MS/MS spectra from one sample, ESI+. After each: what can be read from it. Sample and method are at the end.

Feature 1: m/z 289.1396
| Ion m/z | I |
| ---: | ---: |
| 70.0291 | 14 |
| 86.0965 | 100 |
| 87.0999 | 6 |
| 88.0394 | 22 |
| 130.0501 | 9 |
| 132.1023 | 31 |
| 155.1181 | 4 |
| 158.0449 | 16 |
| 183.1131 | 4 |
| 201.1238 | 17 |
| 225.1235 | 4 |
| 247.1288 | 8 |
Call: Likely formula C12H20N2O6 ([M+H]+, ion C12H21N2O6+). RT 131 s.
Assigned peaks: m/z 247.1288 C10H19N2O5+; m/z 225.1235 C11H17N2O3+; m/z 201.1238 C9H17N2O3+; m/z 158.0449 C6H8NO4+; m/z 155.1181 C8H15N2O+; m/z 132.1023 C6H14NO2+; m/z 130.0501 C5H8NO3+; m/z 88.0394 C3H6NO2+; m/z 86.0965 C5H12N+; m/z 70.0291 C3H4NO+

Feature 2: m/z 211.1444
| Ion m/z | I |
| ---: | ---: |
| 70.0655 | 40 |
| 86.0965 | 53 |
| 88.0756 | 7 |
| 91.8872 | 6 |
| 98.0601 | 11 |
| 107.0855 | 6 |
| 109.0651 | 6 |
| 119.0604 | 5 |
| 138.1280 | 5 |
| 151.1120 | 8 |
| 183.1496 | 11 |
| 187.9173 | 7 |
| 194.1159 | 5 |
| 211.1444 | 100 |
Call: C11H18N2O2, [M+H]+: Cyclo(proline-leucine) or an isomer (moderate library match). CC(C)CC1NC(=O)C2CCCN2C1=O. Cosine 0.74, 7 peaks. RT 152 s.
Assigned peaks: m/z 211.1444 precursor; m/z 183.1496 C10H19N2O+; m/z 138.1280 C9H16N+; m/z 98.0601 C5H8NO+; m/z 86.0965 C5H12N+; m/z 70.0655 C4H8N+

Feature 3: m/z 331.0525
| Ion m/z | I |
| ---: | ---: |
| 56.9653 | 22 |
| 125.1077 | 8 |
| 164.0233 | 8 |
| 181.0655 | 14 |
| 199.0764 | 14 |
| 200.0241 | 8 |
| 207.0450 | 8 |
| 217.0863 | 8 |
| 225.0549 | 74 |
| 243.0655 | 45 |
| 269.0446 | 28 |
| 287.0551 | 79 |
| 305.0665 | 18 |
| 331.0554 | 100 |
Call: No confident match or formula. RT 84 s.

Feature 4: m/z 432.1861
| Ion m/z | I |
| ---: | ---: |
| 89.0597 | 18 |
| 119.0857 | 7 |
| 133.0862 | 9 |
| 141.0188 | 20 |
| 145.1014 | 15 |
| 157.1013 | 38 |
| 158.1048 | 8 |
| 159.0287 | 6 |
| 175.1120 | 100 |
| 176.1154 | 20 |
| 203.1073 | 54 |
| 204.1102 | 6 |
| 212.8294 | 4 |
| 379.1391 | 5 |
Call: Likely formula C19H26O10 ([M+NH4]+, ion C19H30NO10+). RT 144 s.
Assigned peaks: m/z 379.1391 C19H23O8+; m/z 203.1073 C13H15O2+; m/z 175.1120 C12H15O+; m/z 159.0287 C6H7O5+; m/z 157.1013 C12H13+; m/z 145.1014 C11H13+; m/z 141.0188 C6H5O4+; m/z 133.0862 C6H13O3+; m/z 119.0857 C9H11+; m/z 89.0597 C4H9O2+

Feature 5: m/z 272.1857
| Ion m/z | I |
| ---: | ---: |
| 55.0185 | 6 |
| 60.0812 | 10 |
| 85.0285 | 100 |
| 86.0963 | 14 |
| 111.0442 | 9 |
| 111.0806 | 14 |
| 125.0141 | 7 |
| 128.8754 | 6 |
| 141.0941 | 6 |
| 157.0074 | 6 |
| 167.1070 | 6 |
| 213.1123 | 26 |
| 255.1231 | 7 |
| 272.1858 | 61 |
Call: acylcarnitine; CAR 7:1; C14H25NO4; [M+H]+. RT 162 s.
Assigned peaks: m/z 272.1858 precursor; m/z 213.1123 C11H17O4+; m/z 167.1070 C10H15O2+; m/z 111.0806 C7H11O+; m/z 111.0442 C6H7O2+; m/z 86.0963 C5H12N+; m/z 85.0285 C4H5O2+; m/z 60.0812 C3H10N+; m/z 55.0185 C3H3O+

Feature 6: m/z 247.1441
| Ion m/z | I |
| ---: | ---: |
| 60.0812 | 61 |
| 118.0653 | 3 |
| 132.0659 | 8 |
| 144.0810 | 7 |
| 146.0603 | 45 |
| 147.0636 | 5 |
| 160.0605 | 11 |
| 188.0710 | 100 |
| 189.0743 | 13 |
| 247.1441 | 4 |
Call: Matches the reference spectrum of Hypaphorine. Formula C14H18N2O2, ion [M+H]+, structure C[N+](C)(C)C(Cc1c[nH]c2ccccc12)C(=O)[O-]. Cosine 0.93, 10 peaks. RT 86 s.
Assigned peaks: m/z 247.1441 precursor; m/z 188.0710 C11H10NO2+; m/z 146.0603 C9H8NO+; m/z 144.0810 C10H10N+; m/z 118.0653 C8H8N+ from *c1c[nH]c2ccccc12; m/z 60.0812 C3H10N+ protonated trimethylamine

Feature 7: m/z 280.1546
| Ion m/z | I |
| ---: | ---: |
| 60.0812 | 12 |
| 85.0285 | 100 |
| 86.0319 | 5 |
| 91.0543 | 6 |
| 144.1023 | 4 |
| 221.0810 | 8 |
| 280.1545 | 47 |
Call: Level 2: Phenylacetyl-carnitine | C15H22NO4 | [M]+ | c1(CC(=O)OC(CC(=O)O)C[N+](C)(C)C)ccccc1. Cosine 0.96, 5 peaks. RT 135 s.
Assigned peaks: m/z 280.1545 precursor; m/z 221.0810 C12H13O4+ from *CC(CC(=O)O)OC(=O)Cc1ccccc1; m/z 144.1023 C7H14NO2+; m/z 91.0543 C7H7+ benzyl/tropylium; m/z 85.0285 C4H5O2+ acylcarnitine marker; m/z 60.0812 C3H10N+ protonated trimethylamine

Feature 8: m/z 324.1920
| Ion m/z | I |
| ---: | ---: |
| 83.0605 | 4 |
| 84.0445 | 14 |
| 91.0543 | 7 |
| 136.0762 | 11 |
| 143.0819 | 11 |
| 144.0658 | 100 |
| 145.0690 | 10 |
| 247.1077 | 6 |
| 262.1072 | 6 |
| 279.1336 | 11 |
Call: Ion formula probably C16H26N3O4+. Another ion of the same compound would help confirm this. RT 155 s.
Assigned peaks: m/z 279.1336 C14H19N2O4+; m/z 247.1077 C13H15N2O3+; m/z 144.0658 C6H10NO3+; m/z 143.0819 C6H11N2O2+; m/z 136.0762 C8H10NO+; m/z 91.0543 C7H7+; m/z 84.0445 C4H6NO+

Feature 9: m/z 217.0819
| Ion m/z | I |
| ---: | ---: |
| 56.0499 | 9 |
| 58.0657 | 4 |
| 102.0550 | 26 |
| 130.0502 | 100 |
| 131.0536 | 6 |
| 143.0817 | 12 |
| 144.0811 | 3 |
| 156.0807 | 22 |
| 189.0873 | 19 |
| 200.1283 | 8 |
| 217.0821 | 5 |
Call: Composition C8H13N2O5+; not identified further. RT 67 s.
Assigned peaks: m/z 217.0821 precursor; m/z 189.0873 C7H13N2O4+; m/z 143.0817 C6H11N2O2+; m/z 130.0502 C5H8NO3+; m/z 102.0550 C4H8NO2+; m/z 58.0657 C3H8N+; m/z 56.0499 C3H6N+

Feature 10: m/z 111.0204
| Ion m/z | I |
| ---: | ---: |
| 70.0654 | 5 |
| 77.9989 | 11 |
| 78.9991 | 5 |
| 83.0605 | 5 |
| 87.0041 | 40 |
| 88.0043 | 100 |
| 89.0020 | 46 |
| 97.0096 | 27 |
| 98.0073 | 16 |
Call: Not annotated. RT 148 s.

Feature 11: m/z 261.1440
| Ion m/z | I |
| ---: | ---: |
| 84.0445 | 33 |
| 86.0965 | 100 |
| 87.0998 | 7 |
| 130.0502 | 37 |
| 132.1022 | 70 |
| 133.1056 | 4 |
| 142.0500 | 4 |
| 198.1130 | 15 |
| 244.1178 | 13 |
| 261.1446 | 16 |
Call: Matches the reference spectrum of gamma-Glutamylleucine. Formula C11H20N2O5, ion [M+H]+, structure CC(C)CC(NC(=O)CCC(N)C(=O)O)C(=O)O. Stereochemistry is not determined. RT 64 s.
Assigned peaks: m/z 261.1446 precursor; m/z 244.1178 C11H18NO5+; m/z 198.1130 C10H16NO3+; m/z 142.0500 C6H8NO3+; m/z 132.1022 C6H14NO2+; m/z 130.0502 C5H8NO3+; m/z 86.0965 C5H12N+; m/z 84.0445 C4H6NO+

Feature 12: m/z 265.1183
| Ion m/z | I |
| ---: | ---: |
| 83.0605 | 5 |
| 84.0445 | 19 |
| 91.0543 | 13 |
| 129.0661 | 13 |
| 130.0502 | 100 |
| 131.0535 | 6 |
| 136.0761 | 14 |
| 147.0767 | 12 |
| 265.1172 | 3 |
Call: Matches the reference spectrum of Phenylacetylglutamine. Formula C13H16N2O4, ion [M+H]+, structure NC(=O)CCC(NC(=O)Cc1ccccc1)C(=O)O. RT 122 s.
Assigned peaks: m/z 265.1172 precursor; m/z 147.0767 C5H11N2O3+ from *NC(CCC(N)=O)C(=O)O; m/z 136.0761 C8H10NO+ from *NC(=O)Cc1ccccc1; m/z 130.0502 C5H8NO3+ from *C(CCC(N)=O)C(=O)O; m/z 129.0661 C5H9N2O2+; m/z 91.0543 C7H7+ benzyl/tropylium; m/z 84.0445 C4H6NO+; m/z 83.0605 C4H7N2+

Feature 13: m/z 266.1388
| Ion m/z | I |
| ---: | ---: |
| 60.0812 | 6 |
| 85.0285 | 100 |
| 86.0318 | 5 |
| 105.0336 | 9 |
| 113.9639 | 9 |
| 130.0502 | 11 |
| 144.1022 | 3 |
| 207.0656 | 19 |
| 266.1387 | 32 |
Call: Formula C14H20NO4, ion [M]+. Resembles Benzoyl-carnitine (C[N+](C)(C)CC(CC(=O)O)OC(=O)c1ccccc1) but not peak for peak; possibly an isomer. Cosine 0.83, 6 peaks. RT 127 s.
Assigned peaks: m/z 266.1387 precursor; m/z 207.0656 C11H11O4+; m/z 144.1022 C7H14NO2+; m/z 105.0336 C7H5O+; m/z 85.0285 C4H5O2+; m/z 60.0812 C3H10N+

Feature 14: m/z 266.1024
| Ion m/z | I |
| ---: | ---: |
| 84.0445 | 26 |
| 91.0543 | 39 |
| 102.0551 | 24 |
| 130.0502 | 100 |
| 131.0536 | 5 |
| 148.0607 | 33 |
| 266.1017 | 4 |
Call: Neutral formula C13H15NO5 ([M+H]+); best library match N-Phenylacetylglutamic acid, SMILES C(=O)(O)C(CCC(=O)O)NC(=O)Cc1ccccc1. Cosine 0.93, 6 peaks. RT 148 s.
Assigned peaks: m/z 266.1017 precursor; m/z 148.0607 C5H10NO4+ from *NC(CCC(=O)O)C(=O)O; m/z 130.0502 C5H8NO3+; m/z 102.0551 C4H8NO2+; m/z 91.0543 C7H7+ benzyl/tropylium; m/z 84.0445 C4H6NO+

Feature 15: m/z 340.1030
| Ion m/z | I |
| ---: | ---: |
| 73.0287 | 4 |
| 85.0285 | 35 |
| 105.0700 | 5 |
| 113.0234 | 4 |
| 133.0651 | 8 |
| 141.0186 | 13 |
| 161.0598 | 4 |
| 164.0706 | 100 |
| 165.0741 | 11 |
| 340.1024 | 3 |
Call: Likely formula C15H17NO8 ([M+H]+, ion C15H18NO8+). RT 147 s.
Possible structures for C15H17NO8 [M+H]+ (probability): O=C1CCc2cc(OC3OC(C(=O)O)C(O)C(O)C3O)ccc2N1: 0.29; C=CC(=O)Nc1ccc(OC2OC(C(=O)O)C(O)C(O)C2O)cc1: 0.04; 5-Hydroxy-6-methoxyindole glucuronide, COc1cc2[nH]ccc2cc1OC1OC(C(=O)O)C(O)C(O)C1O: 0.04; not listed: 0.63
Assigned peaks: m/z 340.1024 precursor; m/z 164.0706 C9H10NO2+; m/z 141.0186 C6H5O4+; m/z 133.0651 C9H9O+; m/z 105.0700 C8H9+; m/z 85.0285 C4H5O2+

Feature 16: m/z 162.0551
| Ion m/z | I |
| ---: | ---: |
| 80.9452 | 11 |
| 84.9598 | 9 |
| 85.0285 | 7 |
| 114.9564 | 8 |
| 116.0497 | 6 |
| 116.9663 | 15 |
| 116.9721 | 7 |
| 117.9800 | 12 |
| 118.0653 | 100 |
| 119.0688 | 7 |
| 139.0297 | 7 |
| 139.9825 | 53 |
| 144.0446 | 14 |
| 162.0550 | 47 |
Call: Likely formula C9H7NO2 ([M+H]+, ion C9H8NO2+). RT 153 s.
Possible structures for C9H7NO2 [M+H]+ (probability): Indole-3-carboxylic acid, O=C(O)c1c[nH]c2ccccc12: 0.39; Indole-5-carboxylic acid, O=C(O)c1ccc2[nH]ccc2c1: 0.05; not listed: 0.56
Assigned peaks: m/z 162.0550 precursor; m/z 144.0446 C9H6NO+; m/z 118.0653 C8H8N+; m/z 116.0497 C8H6N+; m/z 85.0285 C4H5O2+

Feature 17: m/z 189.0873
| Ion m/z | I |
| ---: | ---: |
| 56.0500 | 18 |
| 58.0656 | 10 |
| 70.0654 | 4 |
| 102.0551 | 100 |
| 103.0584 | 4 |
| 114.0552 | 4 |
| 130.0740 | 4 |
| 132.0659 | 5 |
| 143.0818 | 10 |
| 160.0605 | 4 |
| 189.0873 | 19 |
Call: Composition C7H13N2O4+; not identified further. Class: Carboxylic acids and derivatives. RT 80 s.
Assigned peaks: m/z 189.0873 precursor; m/z 143.0818 C6H11N2O2+; m/z 132.0659 C5H10NO3+; m/z 114.0552 C5H8NO2+; m/z 102.0551 C4H8NO2+; m/z 58.0656 C3H8N+; m/z 56.0500 C3H6N+

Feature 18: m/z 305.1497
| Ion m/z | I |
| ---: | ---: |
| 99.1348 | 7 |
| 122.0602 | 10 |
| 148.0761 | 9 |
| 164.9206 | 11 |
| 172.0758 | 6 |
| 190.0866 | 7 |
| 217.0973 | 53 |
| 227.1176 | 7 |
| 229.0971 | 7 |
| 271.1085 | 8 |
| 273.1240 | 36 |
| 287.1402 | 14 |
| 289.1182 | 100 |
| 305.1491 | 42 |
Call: Likely formula C16H20N2O4 ([M+H]+, ion C16H21N2O4+). RT 128 s.
Possible structures for C16H20N2O4 [M+H]+ (probability): Tomaymycin, CC=C1CC2C(OC)Nc3cc(O)c(OC)cc3C(=O)N2C1: 0.50; not listed: 0.50
Assigned peaks: m/z 305.1491 precursor; m/z 289.1182 C15H17N2O4+; m/z 287.1402 C16H19N2O3+; m/z 273.1240 C15H17N2O3+; m/z 271.1085 C15H15N2O3+; m/z 229.0971 C13H13N2O2+; m/z 227.1176 C14H15N2O+; m/z 217.0973 C12H13N2O2+; m/z 190.0866 C11H12NO2+; m/z 172.0758 C11H10NO+; m/z 148.0761 C9H10NO+; m/z 122.0602 C7H8NO+

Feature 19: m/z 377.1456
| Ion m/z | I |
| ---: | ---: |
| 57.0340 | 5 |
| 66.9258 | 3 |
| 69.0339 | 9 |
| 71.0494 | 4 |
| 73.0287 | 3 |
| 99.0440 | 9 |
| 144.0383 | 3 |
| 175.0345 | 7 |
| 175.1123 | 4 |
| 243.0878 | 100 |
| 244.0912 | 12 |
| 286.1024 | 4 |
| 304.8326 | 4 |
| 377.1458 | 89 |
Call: Formula C17H20N4O6, ion [M+H]+. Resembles Riboflavin (Cc1cc2nc3c(=O)[nH]c(=O)nc-3n(CC(O)C(O)C(O)CO)c2cc1C) but not peak for peak; possibly an isomer. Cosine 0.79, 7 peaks. RT 144 s.
Assigned peaks: m/z 377.1458 precursor; m/z 243.0878 C12H11N4O2+; m/z 99.0440 C5H7O2+; m/z 73.0287 C3H5O2+; m/z 71.0494 C4H7O+; m/z 69.0339 C4H5O+; m/z 57.0340 C3H5O+

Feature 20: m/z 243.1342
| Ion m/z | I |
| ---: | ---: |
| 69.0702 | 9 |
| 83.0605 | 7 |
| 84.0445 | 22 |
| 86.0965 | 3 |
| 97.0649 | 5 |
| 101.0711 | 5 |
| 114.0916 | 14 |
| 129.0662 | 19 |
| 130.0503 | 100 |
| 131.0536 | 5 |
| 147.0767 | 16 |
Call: Composition C11H19N2O4+; not identified further. RT 122 s.
Assigned peaks: m/z 147.0767 C5H11N2O3+; m/z 130.0503 C5H8NO3+; m/z 129.0662 C5H9N2O2+; m/z 114.0916 C6H12NO+; m/z 101.0711 C4H9N2O+; m/z 97.0649 C6H9O+; m/z 84.0445 C4H6NO+; m/z 83.0605 C4H7N2+; m/z 69.0702 C5H9+

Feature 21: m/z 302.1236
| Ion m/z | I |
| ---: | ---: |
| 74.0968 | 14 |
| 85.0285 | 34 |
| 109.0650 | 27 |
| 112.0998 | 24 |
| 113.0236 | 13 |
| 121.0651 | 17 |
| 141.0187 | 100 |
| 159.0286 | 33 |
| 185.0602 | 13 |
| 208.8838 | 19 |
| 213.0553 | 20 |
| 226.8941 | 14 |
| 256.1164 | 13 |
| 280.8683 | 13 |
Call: Composition C13H20NO7+; not identified further. Class: Organooxygen compounds. RT 152 s.
Assigned peaks: m/z 213.0553 C13H9O3+; m/z 185.0602 C12H9O2+; m/z 159.0286 C6H7O5+; m/z 141.0187 C6H5O4+; m/z 121.0651 C8H9O+; m/z 113.0236 C5H5O3+; m/z 109.0650 C7H9O+; m/z 85.0285 C4H5O2+

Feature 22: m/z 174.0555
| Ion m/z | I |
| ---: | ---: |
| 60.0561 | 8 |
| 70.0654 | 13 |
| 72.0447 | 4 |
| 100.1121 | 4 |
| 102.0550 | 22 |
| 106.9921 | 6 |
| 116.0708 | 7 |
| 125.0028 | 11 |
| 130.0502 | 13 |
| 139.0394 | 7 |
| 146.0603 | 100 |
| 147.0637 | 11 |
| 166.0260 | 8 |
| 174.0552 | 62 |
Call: Likely formula C10H7NO2 ([M+H]+, ion C10H8NO2+). RT 77 s.
Possible structures for C10H7NO2 [M+H]+ (probability): 2-quinolinecarboxylic acid, O=C(O)c1ccc2ccccc2n1: 0.32; not listed: 0.68
Assigned peaks: m/z 174.0552 precursor; m/z 146.0603 C9H8NO+

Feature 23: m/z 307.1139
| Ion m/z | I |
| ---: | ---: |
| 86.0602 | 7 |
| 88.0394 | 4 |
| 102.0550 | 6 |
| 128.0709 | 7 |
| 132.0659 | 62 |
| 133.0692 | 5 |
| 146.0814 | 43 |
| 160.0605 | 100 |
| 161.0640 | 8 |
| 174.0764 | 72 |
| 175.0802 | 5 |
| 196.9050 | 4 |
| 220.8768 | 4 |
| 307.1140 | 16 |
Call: Likely formula C11H18N2O8 ([M+H]+, ion C11H19N2O8+). Class: Carboxylic acids and derivatives. RT 86 s.
Possible structures for C11H18N2O8 [M+H]+ (probability): CC(C(=O)O)N(CCN(CC(=O)O)CC(=O)O)CC(=O)O: 0.14; COC(=O)CN(CCN(CC(=O)O)CC(=O)O)CC(=O)O (in silico): 0.04; CC(CN(CC(=O)O)CC(=O)O)N(CC(=O)O)CC(=O)O: 0.03; not listed: 0.79
Assigned peaks: m/z 307.1140 precursor; m/z 174.0764 C7H12NO4+; m/z 160.0605 C6H10NO4+; m/z 146.0814 C6H12NO3+; m/z 132.0659 C5H10NO3+; m/z 128.0709 C6H10NO2+; m/z 102.0550 C4H8NO2+; m/z 88.0394 C3H6NO2+; m/z 86.0602 C4H8NO+

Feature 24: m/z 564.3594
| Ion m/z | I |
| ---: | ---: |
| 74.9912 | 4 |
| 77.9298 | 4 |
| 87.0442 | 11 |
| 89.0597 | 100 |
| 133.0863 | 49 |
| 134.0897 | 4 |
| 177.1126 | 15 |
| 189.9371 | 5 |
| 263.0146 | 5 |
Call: dodecaethylene glycol, OCCOCCOCCOCCOCCOCCOCCOCCOCCOCCOCCOCCO; C24H50O13, [M+NH4]+. No standard was run. Class: Organooxygen compounds. RT 162 s.
Possible structures for C24H50O13 [M+NH4]+ (probability): dodecaethylene glycol, OCCOCCOCCOCCOCCOCCOCCOCCOCCOCCOCCOCCO: 0.96; not listed: 0.04
Assigned peaks: m/z 177.1126 C8H17O4+ from *CCOCCOCCOCCO; m/z 133.0863 C6H13O3+ from *CCOCCOCCO; m/z 89.0597 C4H9O2+ from *CCOCCO; m/z 87.0442 C4H7O2+

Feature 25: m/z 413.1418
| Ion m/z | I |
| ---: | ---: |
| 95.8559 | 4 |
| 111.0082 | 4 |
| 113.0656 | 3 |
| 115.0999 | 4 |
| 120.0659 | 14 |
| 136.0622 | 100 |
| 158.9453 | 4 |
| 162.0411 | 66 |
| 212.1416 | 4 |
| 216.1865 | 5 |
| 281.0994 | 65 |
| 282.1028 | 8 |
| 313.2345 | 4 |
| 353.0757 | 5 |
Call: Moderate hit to N6-Threonylcarbamoyladenosine, CC(O)C(NC(=O)Nc1ncnc2c1ncn2C1OC(CO)C(O)C1O)C(=O)O; C15H20N6O8 as [M+H]+. The formula is firmer than the structure. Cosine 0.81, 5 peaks. RT 124 s.
Assigned peaks: m/z 281.0994 C10H13N6O4+; m/z 162.0411 C6H4N5O+; m/z 136.0622 C5H6N5+; m/z 120.0659 C4H10NO3+

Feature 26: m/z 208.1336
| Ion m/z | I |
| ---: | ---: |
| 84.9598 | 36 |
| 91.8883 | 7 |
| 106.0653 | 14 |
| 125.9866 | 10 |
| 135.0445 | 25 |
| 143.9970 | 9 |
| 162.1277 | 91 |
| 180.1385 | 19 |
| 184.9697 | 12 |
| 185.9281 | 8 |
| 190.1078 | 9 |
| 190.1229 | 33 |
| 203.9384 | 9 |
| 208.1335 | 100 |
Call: Composition C12H18NO2+; not identified further. RT 147 s.
Assigned peaks: m/z 208.1335 precursor; m/z 190.1229 C12H16NO+; m/z 180.1385 C11H18NO+; m/z 162.1277 C11H16N+; m/z 135.0445 C8H7O2+; m/z 106.0653 C7H8N+

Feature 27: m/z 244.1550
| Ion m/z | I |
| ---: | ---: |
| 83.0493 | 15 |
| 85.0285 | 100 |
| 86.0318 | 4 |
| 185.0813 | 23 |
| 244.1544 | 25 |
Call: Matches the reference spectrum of CAR 5:1: C12H22NO4, ion [M]+. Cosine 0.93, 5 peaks. RT 78 s.
Assigned peaks: m/z 244.1544 precursor; m/z 185.0813 C9H13O4+; m/z 85.0285 C4H5O2+; m/z 83.0493 C5H7O+

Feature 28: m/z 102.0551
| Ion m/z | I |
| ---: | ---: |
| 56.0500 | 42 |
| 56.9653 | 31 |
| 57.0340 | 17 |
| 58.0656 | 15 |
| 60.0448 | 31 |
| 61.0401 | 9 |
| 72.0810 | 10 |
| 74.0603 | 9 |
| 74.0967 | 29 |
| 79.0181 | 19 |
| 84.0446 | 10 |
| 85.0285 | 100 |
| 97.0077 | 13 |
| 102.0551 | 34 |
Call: Composition C4H8NO2+; not identified further. May be an in-source fragment. RT 73 s.
Assigned peaks: m/z 102.0551 precursor; m/z 85.0285 C4H5O2+; m/z 84.0446 C4H6NO+; m/z 74.0603 C3H8NO+; m/z 60.0448 C2H6NO+; m/z 58.0656 C3H8N+; m/z 57.0340 C3H5O+; m/z 56.0500 C3H6N+

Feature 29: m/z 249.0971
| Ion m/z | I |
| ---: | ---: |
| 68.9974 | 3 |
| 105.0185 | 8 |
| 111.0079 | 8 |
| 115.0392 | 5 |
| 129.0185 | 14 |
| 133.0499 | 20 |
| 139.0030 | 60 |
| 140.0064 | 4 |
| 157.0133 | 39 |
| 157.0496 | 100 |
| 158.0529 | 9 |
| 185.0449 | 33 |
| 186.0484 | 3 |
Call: Likely formula C10H16O7 ([M+H]+, ion C10H17O7+). RT 157 s.
Possible structures for C10H16O7 [M+H]+ (probability): 5-ethoxy-3-ethoxycarbonyl-3-hydroxy-5-oxopentanoic acid, CCOC(=O)CC(O)(CC(=O)O)C(=O)OCC: 0.30; CCOC(=O)CC(O)(CC(=O)OCC)C(=O)O: 0.29; 2-ethoxy-2-(2-ethoxy-2-oxoethyl)butanedioic acid, CCOC(=O)CC(CC(=O)O)(OCC)C(=O)O: 0.05; not listed: 0.36
Assigned peaks: m/z 185.0449 C8H9O5+; m/z 157.0496 C7H9O4+; m/z 133.0499 C5H9O4+; m/z 129.0185 C5H5O4+; m/z 115.0392 C5H7O3+; m/z 111.0079 C5H3O3+; m/z 105.0185 C3H5O4+

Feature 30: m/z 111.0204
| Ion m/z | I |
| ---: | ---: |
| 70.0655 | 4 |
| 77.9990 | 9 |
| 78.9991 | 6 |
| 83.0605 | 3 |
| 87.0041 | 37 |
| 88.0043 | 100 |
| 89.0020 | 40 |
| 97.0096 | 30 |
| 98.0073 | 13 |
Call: Unassigned. RT 159 s.

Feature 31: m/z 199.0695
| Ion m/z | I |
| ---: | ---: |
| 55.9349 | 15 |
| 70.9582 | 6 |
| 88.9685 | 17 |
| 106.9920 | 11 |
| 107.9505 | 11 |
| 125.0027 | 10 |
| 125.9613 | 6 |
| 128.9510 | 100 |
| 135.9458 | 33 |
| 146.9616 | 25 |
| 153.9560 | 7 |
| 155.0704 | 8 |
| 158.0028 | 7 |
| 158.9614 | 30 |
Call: Not annotated. RT 148 s.

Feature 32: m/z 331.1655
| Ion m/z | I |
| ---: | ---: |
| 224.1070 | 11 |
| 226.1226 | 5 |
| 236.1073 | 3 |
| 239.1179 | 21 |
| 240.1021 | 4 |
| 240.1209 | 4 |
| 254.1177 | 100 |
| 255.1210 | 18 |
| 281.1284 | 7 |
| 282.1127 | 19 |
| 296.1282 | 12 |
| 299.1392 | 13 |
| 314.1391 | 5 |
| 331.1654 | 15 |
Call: Likely formula C18H22N2O4 ([M+H]+, ion C18H23N2O4+). RT 140 s.
Assigned peaks: m/z 331.1654 precursor; m/z 314.1391 C18H20NO4+; m/z 299.1392 C17H19N2O3+; m/z 296.1282 C18H18NO3+; m/z 282.1127 C17H16NO3+; m/z 281.1284 C17H17N2O2+; m/z 254.1177 C16H16NO2+; m/z 239.1179 C15H15N2O+; m/z 226.1226 C15H16NO+; m/z 224.1070 C15H14NO+

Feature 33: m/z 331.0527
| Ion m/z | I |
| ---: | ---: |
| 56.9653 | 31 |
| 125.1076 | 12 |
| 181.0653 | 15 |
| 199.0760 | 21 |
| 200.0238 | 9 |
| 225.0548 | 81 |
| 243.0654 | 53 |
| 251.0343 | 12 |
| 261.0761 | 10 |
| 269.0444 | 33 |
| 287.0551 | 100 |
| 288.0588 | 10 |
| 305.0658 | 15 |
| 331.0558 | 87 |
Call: Unknown. RT 74 s.

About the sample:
Source: Homo sapiens
Instrument: Q Exactive
Study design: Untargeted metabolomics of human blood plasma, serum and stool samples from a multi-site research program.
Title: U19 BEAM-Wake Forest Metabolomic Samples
